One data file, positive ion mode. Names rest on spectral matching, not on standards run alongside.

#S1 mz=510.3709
57.0704 / 28.5
67.0546 / 4.7 [C5H7+]
69.0703 / 4.0 [C5H9+]
70.0655 / 6.9
71.0858 / 24.6 [C5H11+]
81.0702 / 10.3 [C6H9+]
83.0858 / 10.6 [C6H11+]
85.1014 / 19.0
89.0598 / 37.0
93.0700 / 5.4 [C7H9+]
95.0856 / 14.3 [C7H11+]
97.1013 / 6.1 [C7H13+]
101.0599 / 4.4
103.0391 / 6.4
105.0701 / 5.5 [C8H9+]
107.0857 / 3.5 [C8H11+]
109.1013 / 12.2 [C8H13+]
111.1171 / 4.2 [C8H15+]
119.0859 / 5.1 [C9H11+]
121.1015 / 4.0 [C9H13+]
123.1171 / 3.9 [C9H15+]
133.0862 / 21.3
133.1015 / 6.3 [C10H13+]
135.1172 / 9.4 [C10H15+]
142.0267 / 100.0 [C2H9NO4P+]
142.9389 / 9.6
147.1173 / 13.1 [C11H15+]
149.0963 / 7.3
161.1326 / 10.4 [C12H17+]
165.0913 / 5.2
177.1128 / 4.3
187.1490 / 3.7 [C14H19+]
195.1232 / 4.6
283.1752 / 5.3
369.3511 / 17.0 [C27H45+]
370.3547 / 6.1
-> [M+H]+ of C29H52NO4P; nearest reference CC(C)CCCC(C)C1CCC2C3CC=C4CC(OP(=O)(O)OCCN)CCC4(C)C3CCC12C, or a close isomer. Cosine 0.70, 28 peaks. It comes off at 385 s.

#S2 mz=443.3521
57.0704 / 10.7 [C4H9+]
69.0702 / 16.6 [C5H9+]
71.0858 / 7.9 [C5H11+]
81.0701 / 19.4 [C6H9+]
83.0857 / 11.0 [C6H11+]
85.1013 / 5.3 [C6H13+]
93.0700 / 5.5 [C7H9+]
95.0856 / 15.6 [C7H11+]
97.1013 / 9.0 [C7H13+]
107.0857 / 8.3 [C8H11+]
109.1014 / 15.7 [C8H13+]
111.1170 / 5.7 [C8H15+]
121.1014 / 6.2 [C9H13+]
123.1171 / 10.5 [C9H15+]
133.1015 / 10.9 [C10H13+]
145.1015 / 5.2 [C11H13+]
147.1172 / 9.2 [C11H15+]
149.0963 / 29.3 [C10H13O+]
149.1327 / 7.9 [C11H17+]
151.0756 / 7.0 [C9H11O2+]
161.1328 / 5.7 [C12H17+]
165.0912 / 100.0 [C10H13O2+]
173.0962 / 7.2 [C12H13O+]
179.0706 / 15.4 [C10H11O3+]
183.1169 / 6.3 [C14H15+]
187.1123 / 5.3 [C13H15O+]
191.1070 / 10.5 [C12H15O2+]
201.1277 / 7.3 [C14H17O+]
205.1228 / 7.1 [C13H17O2+]
267.1752 / 5.6
285.1851 / 7.4 [C19H25O2+]
343.2991 / 5.6 [C24H39O+]
407.3313 / 12.9 [C29H43O+ (loss of 2 H2O)]
408.3340 / 6.1
425.3421 / 9.8 [C29H45O2+ (loss of H2O)]
443.3522 / 66.7 [C29H47O3+ precursor]
-> Composition C29H47O3+; not identified further. Class: Prenol lipids. It comes off at 389 s.

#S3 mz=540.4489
57.0704 / 47.7 [C4H9+]
58.0737 / 2.5
59.0496 / 4.7 [C3H7O+]
69.0702 / 5.4 [C5H9+]
71.0858 / 56.8 [C5H11+]
72.0891 / 2.8
73.0651 / 3.4
83.0857 / 4.5 [C6H11+]
85.1013 / 39.0 [C6H13+]
86.1047 / 2.3
87.0442 / 12.4 [C4H7O2+]
89.0598 / 100.0
90.0631 / 3.4
97.1013 / 2.1
99.1170 / 2.7
103.0391 / 36.3 [C4H7O3+]
103.0754 / 6.3 [C5H11O2+]
111.1170 / 2.1
113.1326 / 2.9
117.0912 / 4.5 [C6H13O2+]
131.0706 / 4.3 [C6H11O3+]
133.0862 / 60.2
134.0895 / 2.8
147.0656 / 3.7
177.1124 / 12.6
221.1387 / 3.1
283.1753 / 3.5
327.2018 / 8.2 [C14H31O8+]
341.1801 / 2.4
523.4226 / 3.5
-> Likely formula C28H58O8 ([M+NH4]+, ion C28H62NO8+). Class: Organooxygen compounds. It comes off at 369 s.
Chance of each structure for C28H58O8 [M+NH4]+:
- CCCCCCCCCCCCCCOCCOCCOCCOCCOCCOCCOCCO, p=48%
- none of these, p=52%

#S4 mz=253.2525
55.0547 / 11.6 [C4H7+]
57.0340 / 2.0
57.0704 / 94.9 [C4H9+]
58.0737 / 5.0
59.0496 / 2.1
67.0546 / 32.5 [C5H7+]
69.0702 / 19.4 [C5H9+]
71.0494 / 3.5
71.0858 / 100.0 [C5H11+]
72.0891 / 4.5
73.0651 / 10.1 [C4H9O+]
81.0700 / 80.2 [C6H9+]
82.0734 / 5.0
83.0857 / 17.9 [C6H11+]
85.0649 / 3.4
87.0441 / 3.9
95.0856 / 40.4 [C7H11+]
96.0889 / 3.0
97.1013 / 19.2 [C7H13+]
99.0805 / 2.3
109.1014 / 33.3 [C8H13+]
110.1047 / 3.2
111.1170 / 8.4 [C8H15+]
123.1170 / 44.2 [C9H15+]
124.1205 / 3.8
125.1328 / 2.2
137.1328 / 5.9 [C10H17+]
141.1277 / 63.6 [C9H17O+]
142.1310 / 5.9
151.1484 / 2.5
169.1590 / 4.6 [C11H21O+ (loss of C6H12)]
235.2421 / 10.1 [C17H31+ (loss of H2O)]
236.2458 / 2.2
253.2527 / 30.2 [C17H33O+ precursor]
-> Composition C17H33O+; not identified further. Class: Fatty Acyls. It comes off at 366 s.

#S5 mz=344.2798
55.0548 / 11.0 [C4H7+]
57.0704 / 19.9 [C4H9+]
62.9822 / 12.7
67.0547 / 18.0 [C5H7+]
69.0702 / 15.9 [C5H9+]
71.0858 / 15.7 [C5H11+]
81.0701 / 29.1 [C6H9+]
83.0857 / 33.1 [C6H11+]
89.0598 / 100.0
90.9768 / 14.4
93.0700 / 12.4 [C7H9+]
95.0855 / 21.0 [C7H11+]
97.0650 / 13.2 [C6H9O+]
97.1012 / 18.2 [C7H13+]
105.0336 / 30.0 [C7H5O+]
106.0370 / 13.2
107.0857 / 19.4 [C8H11+]
109.1016 / 14.6 [C8H13+]
111.0807 / 17.3 [C7H11O+]
119.0859 / 15.6 [C9H11+]
121.1014 / 17.2 [C9H13+]
123.0807 / 18.6 [C8H11O+]
123.1167 / 12.8 [C9H15+]
125.0961 / 12.7 [C8H13O+]
133.0863 / 57.1
139.0760 / 15.0 [C8H11O2+]
149.1329 / 11.5 [C11H17+]
161.1326 / 10.9 [C12H17+]
163.0755 / 37.2 [C10H11O2+]
164.0789 / 22.1
177.1125 / 12.9
189.1126 / 20.2 [C9H17O4+]
277.2164 / 26.9 [C18H29O2+ (loss of CH9NO2)]
295.2271 / 12.0 [C18H31O3+ (loss of CH7NO)]
309.2411 / 18.8
327.2022 / 21.3
-> Likely formula C19H34O4 ([M+NH4]+, ion C19H38NO4+). Class: Fatty Acyls. It comes off at 382 s.

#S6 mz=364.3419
57.0704 / 100.0 [C4H9+]
58.0737 / 4.4
59.0496 / 3.6
69.0702 / 2.3
70.0654 / 2.8
71.0858 / 92.3 [C5H11+]
72.0892 / 5.9
83.0857 / 2.5
85.1013 / 70.6 [C6H13+]
86.1046 / 3.2
87.0442 / 20.4 [C4H7O2+]
89.0598 / 71.2
90.0631 / 4.6
99.1170 / 5.5 [C7H15+]
103.0391 / 31.4 [C4H7O3+]
103.0754 / 8.5 [C5H11O2+]
107.0704 / 15.6 [C4H11O3+]
111.1169 / 2.4
113.1326 / 2.7
119.0706 / 19.5 [C5H11O3+]
127.1484 / 2.8
133.0863 / 21.8
147.0654 / 11.5
151.0967 / 87.5 [C6H15O4+]
152.0999 / 5.6
165.0760 / 10.7
296.3308 / 4.3
347.3157 / 19.5 [C20H43O4+ (loss of NH3)]
348.3195 / 5.7
-> Likely formula C20H42O4 ([M+NH4]+, ion C20H46NO4+). It comes off at 374 s.
Chance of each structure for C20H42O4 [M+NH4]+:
- 2-[2-(2-tetradecoxyethoxy)ethoxy]ethanol, CCCCCCCCCCCCCCOCCOCCOCCO, p=44%
- none of these, p=56%

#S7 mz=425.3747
55.0547 / 3.1
57.0704 / 4.9 [C4H9+]
69.0703 / 6.9 [C5H9+]
70.0654 / 100.0 [C4H8N+]
71.0688 / 3.1
71.0859 / 4.7 [C5H11+]
72.0811 / 7.8 [C4H10N+]
81.0701 / 7.9 [C6H9+]
83.0857 / 3.3
85.1013 / 2.9
89.0598 / 6.0
93.0699 / 3.4
95.0856 / 10.8 [C7H11+]
107.0857 / 3.6
109.1014 / 8.9 [C8H13+]
121.1014 / 5.0 [C9H13+]
123.1171 / 3.6
133.0863 / 2.8
133.1013 / 2.5
135.1172 / 5.6 [C10H15+]
137.1328 / 2.6
147.1171 / 3.7
149.0963 / 9.9 [C10H13O+]
149.1327 / 4.9 [C11H17+]
151.0756 / 3.8
159.1168 / 2.3
161.1325 / 2.7
165.0912 / 32.1 [C10H13O2+]
177.1642 / 3.3
191.1068 / 4.4 [C12H15O2+]
203.1074 / 3.1
205.1226 / 3.8
308.2952 / 4.0 [C20H38NO+]
385.1788 / 2.4
407.3636 / 21.0 [C25H47N2O2+ (loss of H2O)]
408.3661 / 7.4
-> Ion formula probably C25H49N2O3+. It comes off at 390 s.

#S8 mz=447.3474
57.0703 / 7.3 [C4H9+]
69.0702 / 3.8 [C5H9+]
71.0858 / 8.6 [C5H11+]
81.0700 / 2.3 [C6H9+]
85.1013 / 3.5 [C6H13+]
89.0597 / 3.2
90.9767 / 2.2
91.8881 / 2.9
95.0856 / 6.9 [C7H11+]
105.0700 / 3.2 [C8H9+]
107.0857 / 2.9 [C8H11+]
109.1014 / 4.4 [C8H13+]
111.1168 / 2.1 [C8H15+]
123.1170 / 2.8 [C9H15+]
133.0863 / 2.2
149.0962 / 7.0 [C10H13O+]
151.0755 / 4.4 [C9H11O2+]
165.0912 / 40.6 [C10H13O2+]
166.0945 / 31.2
167.0960 / 1.8
181.0496 / 7.1 [C9H9O4+]
191.1071 / 2.5 [C12H15O2+]
195.0658 / 23.7 [C10H11O4+]
196.0689 / 5.1
209.0813 / 15.4 [C11H13O4+]
210.0847 / 2.6
223.0967 / 18.5 [C12H15O4+]
237.1122 / 19.5 [C13H17O4+]
251.1278 / 15.4 [C14H19O4+]
252.1311 / 2.1
265.1438 / 7.3 [C15H21O4+]
279.1591 / 3.5 [C16H23O4+]
293.1747 / 2.7 [C17H25O4+]
307.1903 / 2.9 [C18H27O4+]
321.2061 / 2.6 [C19H29O4+]
447.3470 / 100.0 [C28H47O4+ precursor]
-> Composition C28H47O4+; not identified further. It comes off at 395 s.

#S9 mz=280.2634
55.0547 / 28.5 [C4H7+]
57.0703 / 69.6 [C4H9+]
67.0546 / 49.4 [C5H7+]
69.0702 / 62.6 [C5H9+]
71.0858 / 54.2 [C5H11+]
79.0544 / 12.5 [C6H7+]
81.0700 / 100.0 [C6H9+]
83.0857 / 50.0 [C6H11+]
85.0649 / 11.3 [C5H9O+]
91.0542 / 10.6 [C7H7+]
93.0700 / 10.9 [C7H9+]
95.0856 / 92.0 [C7H11+]
97.1013 / 42.2 [C7H13+]
105.0702 / 12.7 [C8H9+]
107.0856 / 24.0 [C8H11+]
109.1014 / 59.0 [C8H13+]
111.1169 / 14.4 [C8H15+]
119.0858 / 16.6 [C9H11+]
121.1014 / 28.9 [C9H13+]
123.1170 / 37.5 [C9H15+]
133.1015 / 31.4 [C10H13+]
135.1170 / 14.0 [C10H15+]
137.0966 / 9.3 [C9H13O+]
137.1330 / 10.6 [C10H17+]
141.1279 / 21.3 [C9H17O+]
147.1171 / 17.5 [C11H15+]
149.1326 / 10.5 [C11H17+]
161.1326 / 20.1
163.1480 / 8.6 [C12H19+]
165.1642 / 10.7 [C12H21+]
175.1486 / 11.1
245.2264 / 28.8 [C18H29+ (loss of H2O + NH3)]
246.2295 / 8.6
263.2369 / 29.4 [C18H31O+ (loss of NH3)]
264.2404 / 8.4
280.2634 / 25.9 [C18H34NO+ precursor]
-> Composition C18H34NO+; not identified further. Class: Fatty Acyls. It comes off at 376 s.

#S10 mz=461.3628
57.0704 / 5.5 [C4H9+]
69.0703 / 3.8
71.0858 / 2.7
81.0701 / 7.0 [C6H9+]
83.0857 / 3.3
85.1013 / 2.4
95.0856 / 7.1 [C7H11+]
97.1012 / 2.1
107.0856 / 2.6
109.1014 / 4.5 [C8H13+]
121.1014 / 2.8
123.1169 / 3.7
135.1172 / 2.2
149.0963 / 12.9 [C10H13O+]
164.0833 / 14.6 [C10H12O2+•]
165.0912 / 100.0 [C10H13O2+]
166.0939 / 3.0
179.0709 / 3.0
199.1489 / 2.3
203.1072 / 5.7 [C13H15O2+]
205.1225 / 10.4 [C13H17O2+]
379.3364 / 2.0
425.3410 / 3.0
426.3476 / 4.8
444.3599 / 11.1 [C29H48O3+•]
-> Composition C29H49O4+; not identified further. Class: Prenol lipids. It comes off at 395 s.

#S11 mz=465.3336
55.0547 / 1.7
57.0704 / 31.2 [C4H9+]
69.0702 / 6.0 [C5H9+]
71.0859 / 34.0 [C5H11+]
72.0893 / 1.7
81.0701 / 5.0 [C6H9+]
83.0857 / 4.2 [C6H11+]
85.1013 / 24.6 [C6H13+]
87.0442 / 2.4 [C4H7O2+]
89.0598 / 48.1
95.0855 / 5.7 [C7H11+]
97.1012 / 1.9 [C7H13+]
99.0443 / 1.6
103.0390 / 2.2 [C4H7O3+]
109.1012 / 4.1 [C8H13+]
111.1170 / 1.8
121.1015 / 2.6 [C9H13+]
127.1490 / 2.0 [C9H19+]
133.0862 / 34.3
149.0600 / 2.9 [C9H9O2+]
149.0962 / 4.2 [C10H13O+]
149.1326 / 2.7 [C11H17+]
151.0757 / 2.6 [C9H11O2+]
151.0968 / 2.0
165.0912 / 13.3 [C10H13O2+]
166.0946 / 7.5
177.1125 / 4.4
188.0708 / 4.1
195.1237 / 3.5
239.1488 / 20.1
251.1074 / 2.0
251.9388 / 2.1
283.1018 / 1.8
449.3836 / 4.6
458.2458 / 2.2
465.3340 / 100.0 [C29H46NaO3+ precursor]
-> Composition C29H46NaO3+; not identified further. This ion alone may not settle the call. It comes off at 389 s.

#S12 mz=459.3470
55.0547 / 3.4
57.0704 / 3.2
69.0702 / 11.2 [C5H9+]
71.0858 / 2.4
81.0700 / 12.4 [C6H9+]
83.0856 / 7.1 [C6H11+]
93.0700 / 3.5
95.0856 / 10.5 [C7H11+]
97.1012 / 4.9 [C7H13+]
107.0857 / 4.2 [C8H11+]
109.1014 / 9.3 [C8H13+]
111.1169 / 2.9
119.0858 / 2.4
121.1014 / 4.4 [C9H13+]
123.1170 / 4.6 [C9H15+]
135.1172 / 4.4 [C10H15+]
137.0964 / 2.5
149.0963 / 24.0 [C10H13O+]
149.1327 / 3.5
162.0220 / 8.2
163.1118 / 6.2 [C11H15O+]
163.1484 / 2.5
165.0912 / 100.0 [C10H13O2+]
166.0944 / 12.5
175.1120 / 4.2 [C12H15O+]
177.0914 / 7.6 [C11H13O2+]
189.1277 / 2.7
191.1071 / 9.6 [C12H15O2+]
199.1122 / 5.5 [C14H15O+]
203.1073 / 5.2 [C13H15O2+]
203.1434 / 2.6
205.1227 / 15.1 [C13H17O2+]
219.1381 / 2.5
231.1379 / 2.9
413.3409 / 3.5
441.3363 / 6.8 [C29H45O3+ (loss of H2O)]
-> Composition C29H47O4+; not identified further. Class: Prenol lipids. It comes off at 398 s.

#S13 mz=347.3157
55.0547 / 15.0 [C4H7+]
56.9236 / 4.9
57.0340 / 38.1 [C3H5O+]
57.0704 / 66.7 [C4H9+]
69.0703 / 21.8 [C5H9+]
71.0859 / 47.3 [C5H11+]
75.0443 / 87.3 [C3H7O2+]
81.0701 / 10.8 [C6H9+]
83.0856 / 31.5 [C6H11+]
85.1013 / 39.9 [C6H13+]
87.0443 / 12.9 [C4H7O2+]
89.0130 / 7.1
89.0598 / 100.0
90.9768 / 12.5
95.0856 / 9.1 [C7H11+]
97.0648 / 7.7 [C6H9O+]
97.1013 / 30.4 [C7H13+]
97.9351 / 6.9
107.0705 / 9.8 [C4H11O3+]
107.9669 / 7.6
111.1170 / 30.6 [C8H15+]
113.8646 / 7.0
125.1330 / 9.7 [C9H17+]
131.0706 / 11.5 [C6H11O3+]
133.0862 / 28.2
134.0897 / 6.6
151.0969 / 59.5 [C6H15O4+]
158.1612 / 7.9
266.9465 / 7.8
275.8386 / 8.1
290.2506 / 7.1
331.2634 / 7.3
339.2967 / 7.3
-> Likely formula C20H42O4 ([M+H]+, ion C20H43O4+). It comes off at 392 s.
Chance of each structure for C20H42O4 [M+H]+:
- 2-[2-(2-tetradecoxyethoxy)ethoxy]ethanol, CCCCCCCCCCCCCCOCCOCCOCCO, p=16%
- none of these, p=84%

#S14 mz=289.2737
57.0704 / 100.0 [C4H9+]
58.0737 / 3.8
69.0702 / 2.1
71.0858 / 80.6 [C5H11+]
72.0892 / 3.3
85.1013 / 44.5 [C6H13+]
86.1048 / 2.4
89.0598 / 55.2
90.0631 / 3.1
99.1169 / 3.1
107.0704 / 43.4 [C4H11O3+]
169.0859 / 2.6
-> Likely formula C17H36O3 ([M+H]+, ion C17H37O3+). Class: Organooxygen compounds. It comes off at 376 s.
Chance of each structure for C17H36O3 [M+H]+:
- 2-(2-tridecoxyethoxy)ethanol, CCCCCCCCCCCCCOCCOCCO, p=27%
- none of these, p=73%

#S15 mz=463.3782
69.0702 / 3.2
81.0701 / 6.7 [C6H9+]
83.0856 / 2.9
95.0856 / 3.6
109.1015 / 4.0 [C8H13+]
123.1171 / 2.5
137.1329 / 2.5
149.0963 / 37.7 [C10H13O+]
149.1328 / 2.1
150.0998 / 5.0
151.0754 / 2.8
165.0912 / 100.0 [C10H13O2+]
166.0942 / 9.7
177.0915 / 2.9
189.1279 / 2.7
191.1069 / 4.0 [C12H15O2+]
203.1072 / 2.9
205.1227 / 22.9 [C13H17O2+]
206.1261 / 3.1
223.0634 / 2.2
293.2839 / 2.0
427.3572 / 2.1
445.3649 / 2.2
-> Composition C29H51O4+; not identified further. Class: Prenol lipids. It comes off at 385 s.

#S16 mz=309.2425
55.0547 / 6.5 [C4H7+]
57.0704 / 6.6 [C4H9+]
67.0545 / 22.3 [C5H7+]
69.0702 / 14.1 [C5H9+]
71.0858 / 67.3 [C5H11+]
72.0892 / 5.9
79.0544 / 22.3 [C6H7+]
81.0701 / 41.5 [C6H9+]
83.0493 / 5.6 [C5H7O+]
83.0857 / 11.8 [C6H11+]
90.9767 / 7.1
91.0541 / 10.9 [C7H7+]
93.0700 / 41.4 [C7H9+]
95.0492 / 6.0 [C6H7O+]
95.0856 / 34.8 [C7H11+]
97.1013 / 6.7 [C7H13+]
99.0805 / 55.9 [C6H11O+]
105.0700 / 13.6 [C8H9+]
107.0856 / 32.7 [C8H11+]
109.1014 / 15.2 [C8H13+]
119.0857 / 15.0 [C9H11+]
121.1014 / 34.8 [C9H13+]
133.1015 / 14.0 [C10H13+]
135.1172 / 55.4 [C10H15+]
137.0965 / 9.3 [C9H13O+]
145.1015 / 8.9 [C11H13+]
147.1171 / 10.4 [C11H15+]
149.1327 / 17.0 [C11H17+]
151.1119 / 31.8 [C10H15O+]
161.1327 / 16.6 [C12H17+]
163.1117 / 10.3 [C11H15O+]
179.1433 / 100.0 [C12H19O+]
180.1468 / 14.3
241.1955 / 7.3 [C18H25+ (loss of CH8O3)]
277.2163 / 66.0 [C18H29O2+ (loss of CH4O)]
278.2200 / 12.1
-> Composition C19H33O3+; not identified further. Class: Fatty Acyls. It comes off at 381 s.

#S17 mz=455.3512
57.0704 / 15.1 [C4H9+]
69.0702 / 7.8 [C5H9+]
71.0859 / 14.6 [C5H11+]
73.0287 / 7.0 [C3H5O2+]
81.0701 / 9.5 [C6H9+]
85.0285 / 11.6 [C4H5O2+]
85.1013 / 8.3 [C6H13+]
89.0598 / 38.6
95.0856 / 11.4 [C7H11+]
107.0857 / 8.8 [C8H11+]
109.1015 / 16.1 [C8H13+]
119.0858 / 16.4 [C9H11+]
121.1014 / 6.2 [C9H13+]
133.0863 / 20.3
133.1015 / 20.3 [C10H13+]
135.1171 / 12.0 [C10H15+]
147.1172 / 8.2 [C11H15+]
161.1326 / 6.2 [C12H17+]
163.1480 / 9.4 [C12H19+]
165.0912 / 9.4 [C10H13O2+]
175.1122 / 8.1 [C12H15O+]
187.1489 / 7.1 [C14H19+]
189.1641 / 52.1 [C14H21+]
201.1644 / 7.2 [C15H21+]
203.1797 / 8.3 [C15H23+]
207.1748 / 100.0 [C14H23O+]
208.1780 / 12.4
215.1430 / 16.5 [C15H19O+]
229.1588 / 61.3 [C16H21O+]
230.1621 / 9.4
231.1744 / 6.8 [C16H23O+]
233.1538 / 33.3 [C15H21O2+]
234.1571 / 6.6
247.1693 / 29.9 [C16H23O2+]
437.3423 / 14.5 [C30H45O2+ (loss of H2O)]
455.3515 / 36.1 [C30H47O3+ precursor]
-> Composition C30H47O3+; not identified further. Class: Prenol lipids. It comes off at 378 s.

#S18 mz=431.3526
55.0548 / 4.3 [C4H7+]
57.0704 / 5.1 [C4H9+]
69.0702 / 12.8 [C5H9+]
71.0858 / 4.7 [C5H11+]
81.0700 / 10.8 [C6H9+]
83.0857 / 7.4 [C6H11+]
89.0598 / 10.2
90.9766 / 5.6
95.0856 / 10.7 [C7H11+]
97.1012 / 6.2 [C7H13+]
107.0857 / 5.4 [C8H11+]
109.1014 / 10.5 [C8H13+]
111.1169 / 6.4 [C8H15+]
119.0858 / 9.9 [C9H11+]
123.1171 / 4.1 [C9H15+]
133.0862 / 5.2
135.0806 / 9.6 [C9H11O+]
135.1171 / 3.7
149.0963 / 100.0 [C10H13O+]
150.0997 / 8.6
151.0755 / 65.1 [C9H11O2+]
152.0789 / 5.4
158.9640 / 3.6
165.0912 / 20.8 [C10H13O2+]
175.1122 / 8.5 [C12H15O+]
177.0913 / 19.1 [C11H13O2+]
189.1278 / 39.8 [C13H17O+]
190.1313 / 5.0
191.1071 / 24.2 [C12H15O2+]
192.1103 / 3.6
203.1433 / 4.1 [C14H19O+]
205.1226 / 17.8 [C13H17O2+]
226.9515 / 4.8
287.2008 / 3.8
413.3417 / 15.8 [C28H45O2+ (loss of H2O)]
414.3435 / 5.1
-> Composition C28H47O3+; not identified further. It comes off at 398 s.

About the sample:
Sample origin: Homo sapiens
Acquired on: Q Exactive
Study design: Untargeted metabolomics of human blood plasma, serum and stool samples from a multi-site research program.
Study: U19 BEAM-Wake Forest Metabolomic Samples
Tags: Serum, Plasma, Fecal
